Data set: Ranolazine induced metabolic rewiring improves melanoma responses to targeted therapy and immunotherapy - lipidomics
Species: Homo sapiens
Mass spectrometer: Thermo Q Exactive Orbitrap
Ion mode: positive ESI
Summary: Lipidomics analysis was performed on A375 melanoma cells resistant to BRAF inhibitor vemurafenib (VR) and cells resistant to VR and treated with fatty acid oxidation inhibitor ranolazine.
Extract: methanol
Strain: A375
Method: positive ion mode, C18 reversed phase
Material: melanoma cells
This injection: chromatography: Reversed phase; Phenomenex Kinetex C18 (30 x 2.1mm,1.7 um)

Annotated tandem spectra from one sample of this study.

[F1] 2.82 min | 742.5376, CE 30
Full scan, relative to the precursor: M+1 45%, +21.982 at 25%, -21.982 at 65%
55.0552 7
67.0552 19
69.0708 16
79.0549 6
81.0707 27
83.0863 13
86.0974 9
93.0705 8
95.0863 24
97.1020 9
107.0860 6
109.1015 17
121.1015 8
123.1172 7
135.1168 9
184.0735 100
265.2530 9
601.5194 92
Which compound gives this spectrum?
Composition C41H77NO8P+; not identified further. (p = 1.00).
Fragment ions: 55.0552 C4H7+; 67.0552 C5H7+; 69.0708 C5H9+; 79.0549 C6H7+; 81.0707 C6H9+; 83.0863 C6H11+; 86.0974 C5H12N+; 93.0705 C7H9+; 95.0863 C7H11+; 97.1020 C7H13+; 107.0860 C8H11+; 109.1015 C8H13+; 121.1015 C9H13+; 123.1172 C9H15+; 135.1168 C10H15+; 184.0735 C5H15NO4P+; 265.2530 C18H33O+; 601.5194 C39H69O4+

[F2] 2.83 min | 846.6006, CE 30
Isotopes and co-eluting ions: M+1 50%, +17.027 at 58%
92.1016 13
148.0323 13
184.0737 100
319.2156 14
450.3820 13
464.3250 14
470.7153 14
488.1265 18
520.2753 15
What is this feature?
Composition C47H86NNaO8P+; not identified further. Class: Glycerophospholipids. This ion alone may not settle the call. (p = 0.95).
Fragment ions: 319.2156 C19H29NO3+•

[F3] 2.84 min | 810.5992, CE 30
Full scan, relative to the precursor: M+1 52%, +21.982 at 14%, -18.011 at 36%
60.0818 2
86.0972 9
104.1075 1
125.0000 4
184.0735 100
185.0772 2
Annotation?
phosphatidylcholine; PC 38:4; C46H84NO8P; [M+H]+.
Fragment ions: 86.0972 C5H12N+; 184.0735 C5H15NO4P+

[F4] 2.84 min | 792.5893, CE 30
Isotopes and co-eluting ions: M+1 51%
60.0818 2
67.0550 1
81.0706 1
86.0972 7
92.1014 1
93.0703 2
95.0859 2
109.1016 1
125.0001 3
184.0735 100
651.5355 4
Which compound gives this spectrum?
[M+H]+ of PC O-38:6, C46H82NO7P (rule-based lipid annotation).
Fragment ions: 86.0972 C5H12N+; 184.0735 C5H15NO4P+

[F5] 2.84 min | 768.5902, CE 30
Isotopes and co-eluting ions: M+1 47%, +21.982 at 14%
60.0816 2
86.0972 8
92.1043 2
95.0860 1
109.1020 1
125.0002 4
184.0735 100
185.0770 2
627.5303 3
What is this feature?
ether phosphatidylcholine; PC O-36:4; C44H82NO7P; [M+H]+.
Fragment ions: 86.0972 C5H12N+; 125.0002 C2H6O4P+; 184.0735 C5H15NO4P+

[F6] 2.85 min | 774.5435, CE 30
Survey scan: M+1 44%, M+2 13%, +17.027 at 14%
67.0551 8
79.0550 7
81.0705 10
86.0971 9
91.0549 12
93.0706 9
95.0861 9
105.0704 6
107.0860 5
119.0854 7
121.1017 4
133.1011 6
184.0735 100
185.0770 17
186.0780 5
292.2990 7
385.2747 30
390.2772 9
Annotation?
Composition C45H77NO7P+; not identified further. (p = 0.99).
Fragment ions: 67.0551 C5H7+; 79.0550 C6H7+; 81.0705 C6H9+; 86.0971 C5H12N+; 91.0549 C7H7+; 93.0706 C7H9+; 95.0861 C7H11+; 105.0704 C8H9+; 107.0860 C8H11+; 119.0854 C9H11+; 133.1011 C10H13+; 184.0735 C5H15NO4P+; 390.2772 C20H41NO4P+

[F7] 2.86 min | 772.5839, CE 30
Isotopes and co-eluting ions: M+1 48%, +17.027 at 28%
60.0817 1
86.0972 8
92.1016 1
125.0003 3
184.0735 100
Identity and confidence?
Composition C43H83NO8P+; not identified further. (p = 1.00).
Fragment ions: 86.0972 C5H12N+; 184.0735 C5H15NO4P+

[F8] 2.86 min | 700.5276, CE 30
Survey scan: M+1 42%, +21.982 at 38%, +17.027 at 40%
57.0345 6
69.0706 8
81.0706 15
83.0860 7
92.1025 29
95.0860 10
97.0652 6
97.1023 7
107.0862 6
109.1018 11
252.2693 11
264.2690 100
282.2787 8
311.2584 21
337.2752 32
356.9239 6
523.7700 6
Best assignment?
Composition C39H75NO7P+; not identified further. Class: Glycerophospholipids. (p = 0.95).
Fragment ions: 57.0345 C3H5O+; 69.0706 C5H9+; 81.0706 C6H9+; 83.0860 C6H11+; 95.0860 C7H11+; 97.0652 C6H9O+; 97.1023 C7H13+; 107.0862 C8H11+; 109.1018 C8H13+; 252.2693 C17H34N+; 264.2690 C18H34N+; 311.2584 C19H35O3+; 337.2752 C21H37O3+

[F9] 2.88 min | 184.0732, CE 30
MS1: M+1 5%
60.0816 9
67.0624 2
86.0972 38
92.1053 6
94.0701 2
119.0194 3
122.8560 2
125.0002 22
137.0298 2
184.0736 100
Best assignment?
Composition C5H15NO4P+; not identified further. May be an in-source fragment. (p = 1.00).
Fragment ions: 60.0816 C3H10N+; 86.0972 C5H12N+ loss of H3PO4; 125.0002 C2H6O4P+ loss of C3H9N; 184.0736 C5H15NO4P+ precursor

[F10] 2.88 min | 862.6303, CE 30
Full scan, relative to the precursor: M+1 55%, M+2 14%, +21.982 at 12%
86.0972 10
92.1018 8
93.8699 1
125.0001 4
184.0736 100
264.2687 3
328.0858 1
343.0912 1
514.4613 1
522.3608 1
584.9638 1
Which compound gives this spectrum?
Lipid: PC 42:6 (C50H88NO8P, [M+H]+). Only the total of carbons and double bonds is known.
Fragment ions: 86.0972 C5H12N+; 125.0001 C2H6O4P+; 184.0736 C5H15NO4P+

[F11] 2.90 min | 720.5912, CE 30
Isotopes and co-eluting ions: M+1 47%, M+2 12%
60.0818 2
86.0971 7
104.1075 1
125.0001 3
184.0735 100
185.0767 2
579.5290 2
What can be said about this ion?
Lipid: PC O-32:0 (C40H82NO7P, [M+H]+).
Fragment ions: 86.0971 C5H12N+; 184.0735 C5H15NO4P+

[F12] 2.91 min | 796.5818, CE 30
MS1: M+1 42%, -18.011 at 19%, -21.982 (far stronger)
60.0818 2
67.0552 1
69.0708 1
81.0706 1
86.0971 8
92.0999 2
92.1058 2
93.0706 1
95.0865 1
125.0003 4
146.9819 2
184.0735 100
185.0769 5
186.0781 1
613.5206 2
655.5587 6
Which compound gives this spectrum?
Composition C45H83NO8P+; not identified further. Class: Glycerophospholipids. (p = 0.94).
Fragment ions: 86.0971 C5H12N+; 184.0735 C5H15NO4P+

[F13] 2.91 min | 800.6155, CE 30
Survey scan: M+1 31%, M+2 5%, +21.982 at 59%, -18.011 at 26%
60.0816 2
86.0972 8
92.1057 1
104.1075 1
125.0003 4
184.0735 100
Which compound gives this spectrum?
Composition C45H87NO8P+; not identified further. Class: Glycerophospholipids. (p = 1.00).
Fragment ions: 86.0972 C5H12N+; 184.0735 C5H15NO4P+

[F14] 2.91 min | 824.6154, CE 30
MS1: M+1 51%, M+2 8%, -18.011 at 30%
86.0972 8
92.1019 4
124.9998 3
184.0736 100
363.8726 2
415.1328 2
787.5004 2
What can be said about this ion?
Composition C47H87NO8P+; not identified further. Class: Glycerophospholipids. (p = 0.99).
Fragment ions: 86.0972 C5H12N+; 184.0736 C5H15NO4P+

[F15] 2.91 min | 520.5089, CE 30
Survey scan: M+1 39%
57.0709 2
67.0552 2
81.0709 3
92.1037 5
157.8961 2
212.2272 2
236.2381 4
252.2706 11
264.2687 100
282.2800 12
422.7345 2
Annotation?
Level 3: Cer 18:1;O2/16:0 | C34H67NO3 | [M+H-H2O]+.
Fragment ions: 252.2706 C17H34N+; 264.2687 C18H34N+; 282.2800 C18H36NO+

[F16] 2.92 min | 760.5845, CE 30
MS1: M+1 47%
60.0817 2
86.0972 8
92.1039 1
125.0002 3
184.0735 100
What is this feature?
[M+H]+ of PC 34:1, C42H82NO8P (rule-based lipid annotation).
Fragment ions: 86.0972 C5H12N+; 184.0735 C5H15NO4P+

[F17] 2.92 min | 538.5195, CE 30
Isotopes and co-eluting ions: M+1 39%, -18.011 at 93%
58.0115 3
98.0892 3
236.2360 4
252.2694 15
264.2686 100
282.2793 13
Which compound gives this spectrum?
Level 3: Cer 18:1;O2/16:0 | C34H67NO3 | [M+H]+.
Fragment ions: 252.2694 C17H34N+; 282.2793 C18H36NO+

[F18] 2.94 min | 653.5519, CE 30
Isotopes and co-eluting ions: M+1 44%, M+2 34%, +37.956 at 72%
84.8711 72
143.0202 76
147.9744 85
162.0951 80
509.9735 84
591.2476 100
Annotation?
No confident match or formula.

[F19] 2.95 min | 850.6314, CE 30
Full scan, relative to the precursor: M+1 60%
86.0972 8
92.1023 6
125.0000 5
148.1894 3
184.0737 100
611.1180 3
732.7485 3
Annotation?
Composition C49H89NO8P+; not identified further. (p = 0.98).
Fragment ions: 86.0972 C5H12N+; 125.0000 C2H6O4P+; 184.0737 C5H15NO4P+

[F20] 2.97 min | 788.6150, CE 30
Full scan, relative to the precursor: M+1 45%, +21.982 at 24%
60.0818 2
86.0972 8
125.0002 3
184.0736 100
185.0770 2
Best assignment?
Lipid: PC 36:1 (C44H86NO8P, [M+H]+). Sum composition; the individual chains are not resolved.
Fragment ions: 86.0972 C5H12N+; 184.0736 C5H15NO4P+

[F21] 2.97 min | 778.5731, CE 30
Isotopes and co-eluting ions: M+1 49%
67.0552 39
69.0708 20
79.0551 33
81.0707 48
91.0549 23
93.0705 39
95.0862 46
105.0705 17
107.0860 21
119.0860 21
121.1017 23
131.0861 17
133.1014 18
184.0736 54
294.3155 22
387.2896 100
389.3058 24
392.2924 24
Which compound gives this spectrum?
Composition C45H81NO7P+; not identified further. Class: Glycerophospholipids. (p = 1.00).
Fragment ions: 67.0552 C5H7+; 69.0708 C5H9+; 79.0551 C6H7+; 81.0707 C6H9+; 91.0549 C7H7+; 93.0705 C7H9+; 95.0862 C7H11+; 105.0705 C8H9+; 107.0860 C8H11+; 119.0860 C9H11+; 121.1017 C9H13+; 131.0861 C10H11+; 133.1014 C10H13+; 184.0736 C5H15NO4P+; 387.2896 C25H39O3+; 389.3058 C25H41O3+; 392.2924 C24H40O4+•

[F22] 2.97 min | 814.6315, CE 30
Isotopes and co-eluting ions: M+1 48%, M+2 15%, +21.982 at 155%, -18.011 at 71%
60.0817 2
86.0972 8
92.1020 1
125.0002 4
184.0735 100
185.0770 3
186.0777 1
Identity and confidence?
Level 3: PC 38:2 | C46H88NO8P | [M+H]+.
Fragment ions: 86.0972 C5H12N+; 184.0735 C5H15NO4P+

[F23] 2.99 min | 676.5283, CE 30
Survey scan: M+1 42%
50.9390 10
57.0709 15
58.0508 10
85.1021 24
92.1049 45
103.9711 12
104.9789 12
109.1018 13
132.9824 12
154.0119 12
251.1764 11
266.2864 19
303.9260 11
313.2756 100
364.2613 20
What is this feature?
Ion C37H75NO7P+, likely [M+H]+ of C37H74NO7P; structure open. Class: Glycerophospholipids. (p = 1.00).
Fragment ions: 57.0709 C4H9+; 85.1021 C6H13+; 109.1018 C8H13+; 266.2864 C18H36N+; 313.2756 C19H37O3+; 364.2613 C18H39NO4P+

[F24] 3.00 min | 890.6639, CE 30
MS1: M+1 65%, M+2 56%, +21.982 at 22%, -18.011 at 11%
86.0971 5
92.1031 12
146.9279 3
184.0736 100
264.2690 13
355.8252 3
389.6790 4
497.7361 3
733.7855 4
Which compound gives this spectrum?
Fragments are those of a phosphatidylcholine. Mass fits PC 44:6, C52H92NO8P, as [M+H]+.
Fragment ions: 86.0971 C5H12N+; 184.0736 C5H15NO4P+; 264.2690 C18H34N+

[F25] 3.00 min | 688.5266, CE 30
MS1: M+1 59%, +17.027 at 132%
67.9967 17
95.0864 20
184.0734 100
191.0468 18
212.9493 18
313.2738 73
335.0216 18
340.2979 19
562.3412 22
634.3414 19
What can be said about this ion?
[M+H]+ of PC O-30:2, C38H74NO7P (rule-based lipid annotation). Sum composition; the individual chains are not resolved.
Fragment ions: 95.0864 C7H11+; 184.0734 C5H15NO4P+; 191.0468 C7H12O4P+

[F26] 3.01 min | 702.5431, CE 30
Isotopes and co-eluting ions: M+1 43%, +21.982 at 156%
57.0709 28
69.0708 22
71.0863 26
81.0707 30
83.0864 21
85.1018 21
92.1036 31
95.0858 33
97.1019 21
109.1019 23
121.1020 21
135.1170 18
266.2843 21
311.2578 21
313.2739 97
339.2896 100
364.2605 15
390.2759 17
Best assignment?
Composition C39H77NO7P+; not identified further. (p = 1.00).
Fragment ions: 57.0709 C4H9+; 69.0708 C5H9+; 71.0863 C5H11+; 81.0707 C6H9+; 83.0864 C6H11+; 85.1018 C6H13+; 95.0858 C7H11+; 97.1019 C7H13+; 109.1019 C8H13+; 121.1020 C9H13+; 135.1170 C10H15+; 266.2843 C18H36N+; 313.2739 C19H37O3+; 339.2896 C21H39O3+

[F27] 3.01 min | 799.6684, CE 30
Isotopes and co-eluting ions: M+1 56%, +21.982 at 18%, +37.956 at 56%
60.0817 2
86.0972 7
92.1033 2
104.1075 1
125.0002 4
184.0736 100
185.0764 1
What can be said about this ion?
SM 41:2;O2, C46H91N2O6P, [M+H]+; sphingomyelin by its class-specific fragments.
Fragment ions: 86.0972 C5H12N+; 184.0736 C5H15NO4P+

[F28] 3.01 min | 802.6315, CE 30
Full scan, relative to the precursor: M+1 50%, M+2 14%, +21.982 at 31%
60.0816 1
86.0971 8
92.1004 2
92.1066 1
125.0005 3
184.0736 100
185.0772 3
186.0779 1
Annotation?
phosphatidylcholine; PC 37:1; C45H88NO8P; [M+H]+.
Fragment ions: 86.0971 C5H12N+; 184.0736 C5H15NO4P+

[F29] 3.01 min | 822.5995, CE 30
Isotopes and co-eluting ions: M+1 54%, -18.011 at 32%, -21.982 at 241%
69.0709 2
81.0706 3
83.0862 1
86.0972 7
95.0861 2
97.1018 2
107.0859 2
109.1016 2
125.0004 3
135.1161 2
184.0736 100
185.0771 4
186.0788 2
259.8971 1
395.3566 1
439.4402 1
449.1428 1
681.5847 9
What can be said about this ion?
Composition C47H85NO8P+; not identified further. (p = 0.99).
Fragment ions: 86.0972 C5H12N+; 184.0736 C5H15NO4P+; 681.5847 C45H77O4+
